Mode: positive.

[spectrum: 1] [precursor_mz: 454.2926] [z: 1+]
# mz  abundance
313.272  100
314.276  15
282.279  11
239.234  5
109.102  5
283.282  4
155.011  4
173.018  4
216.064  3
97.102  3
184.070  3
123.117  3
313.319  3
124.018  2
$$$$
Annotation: lysophosphatidylethanolamine; LPE 16:0; C21H44NO7P; [M+H]+. tR 6.6 min.
Peak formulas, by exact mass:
155.011 = C3H8O5P+
282.279 = C18H36NO+
313.272 = C19H37O3+

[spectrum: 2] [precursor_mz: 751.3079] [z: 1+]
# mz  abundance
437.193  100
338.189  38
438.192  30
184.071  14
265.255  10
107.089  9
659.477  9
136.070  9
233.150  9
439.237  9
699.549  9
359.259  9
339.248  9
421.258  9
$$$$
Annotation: C35H41F2N10O7+ fits the precursor and fragments; [M+H]+ of C35H40F2N10O7. Structure not assigned. tR 5.8 min.

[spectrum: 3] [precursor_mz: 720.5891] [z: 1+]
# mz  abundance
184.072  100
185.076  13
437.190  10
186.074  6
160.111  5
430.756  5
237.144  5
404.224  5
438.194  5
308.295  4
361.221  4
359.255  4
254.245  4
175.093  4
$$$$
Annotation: ether phosphatidylcholine; PC O-32:0; C40H82NO7P; [M+H]+. tR 6.2 min.
Peak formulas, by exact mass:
160.111 = C11H14N+
184.072 = C5H15NO4P+
308.295 = C20H38NO+
359.255 = C23H35O3+

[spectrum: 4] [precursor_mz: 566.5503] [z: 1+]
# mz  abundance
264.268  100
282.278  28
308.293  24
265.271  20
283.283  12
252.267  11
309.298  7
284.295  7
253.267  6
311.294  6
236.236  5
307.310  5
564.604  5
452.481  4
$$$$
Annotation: Lipid: Cer 18:1;O2/18:0 (C36H71NO3, [M+H]+). Double-bond positions are not determined. tR 12.3 min.
Peak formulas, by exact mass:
236.236 = C16H30N+
252.267 = C17H34N+
264.268 = C18H34N+
282.278 = C18H36NO+
284.295 = C18H38NO+
308.293 = C20H38NO+
311.294 = C20H39O2+

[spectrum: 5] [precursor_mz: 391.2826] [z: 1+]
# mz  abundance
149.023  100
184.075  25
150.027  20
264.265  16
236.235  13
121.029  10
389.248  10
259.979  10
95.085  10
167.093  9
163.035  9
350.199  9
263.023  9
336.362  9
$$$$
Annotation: Ion C24H39O4+, likely [M+H]+ of C24H38O4; structure open. Likely class: Benzene and substituted derivatives. tR 9.0 min.
Peak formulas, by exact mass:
95.085 = C7H11+
121.029 = C7H5O2+
149.023 = C8H5O3+

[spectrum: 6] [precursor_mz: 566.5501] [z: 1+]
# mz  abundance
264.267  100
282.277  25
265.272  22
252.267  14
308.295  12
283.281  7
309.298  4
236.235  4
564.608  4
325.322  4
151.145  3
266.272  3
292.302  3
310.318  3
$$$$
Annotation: [M+H]+ of Cer 18:1;O2/18:0, C36H71NO3 (rule-based lipid annotation). tR 12.5 min.
Peak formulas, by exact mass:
236.235 = C16H30N+
252.267 = C17H34N+
264.267 = C18H34N+
282.277 = C18H36NO+
308.295 = C20H38NO+

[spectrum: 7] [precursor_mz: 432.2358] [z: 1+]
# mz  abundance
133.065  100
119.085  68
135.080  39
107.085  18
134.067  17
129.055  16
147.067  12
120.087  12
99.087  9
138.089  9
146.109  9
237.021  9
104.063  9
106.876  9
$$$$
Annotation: Composition C24H34NO6+; not identified further. tR 5.7 min.
Peak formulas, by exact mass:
107.085 = C8H11+
119.085 = C9H11+
129.055 = C6H9O3+
133.065 = C9H9O+
135.080 = C9H11O+
147.067 = C9H9NO+•

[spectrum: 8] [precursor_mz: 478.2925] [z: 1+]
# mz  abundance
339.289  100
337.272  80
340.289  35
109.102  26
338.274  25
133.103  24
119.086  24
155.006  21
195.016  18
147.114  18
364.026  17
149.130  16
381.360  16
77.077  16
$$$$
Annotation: lysophosphatidylethanolamine; LPE 18:2; C23H44NO7P; [M+H]+. Double-bond position and branching are not determined. tR 5.9 min.
Peak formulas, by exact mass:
119.086 = C9H11+
337.272 = C21H37O3+
339.289 = C21H39O3+

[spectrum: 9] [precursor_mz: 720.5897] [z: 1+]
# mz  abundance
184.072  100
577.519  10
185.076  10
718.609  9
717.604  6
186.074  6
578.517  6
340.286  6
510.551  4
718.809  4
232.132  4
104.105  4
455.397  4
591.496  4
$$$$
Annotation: Lipid: PC O-32:0 (C40H82NO7P, [M+H]+). tR 12.7 min.
Peak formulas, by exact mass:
184.072 = C5H15NO4P+
232.132 = C14H18NO2+
340.286 = C20H38NO3+
577.519 = C37H69O4+

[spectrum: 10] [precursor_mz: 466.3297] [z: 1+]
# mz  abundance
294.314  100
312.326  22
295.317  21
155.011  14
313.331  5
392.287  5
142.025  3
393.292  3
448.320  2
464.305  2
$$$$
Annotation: Ion C23H49NO6P+, likely [M+H]+ of C23H48NO6P; structure open. Likely class: Glycerophospholipids. tR 7.3 min.
Structure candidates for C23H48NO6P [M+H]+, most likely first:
CCCCCCCCC=CCCCCCCCCNCCOP(=O)(O)OCC(O)CO (in silico) (0.09)
none of these (0.91)
Peak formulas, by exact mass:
155.011 = C3H8O5P+
294.314 = C20H40N+
312.326 = C20H42NO+

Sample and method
Organism: Homo sapiens
MS platform: maXis
Sample: dose: pH 6; clinical group: cystic fibrosis; treatment: culture in medium at set pH; material: cystic fibrosis sputum
Project: WinCF pH Experiment Dec 2015
Accession: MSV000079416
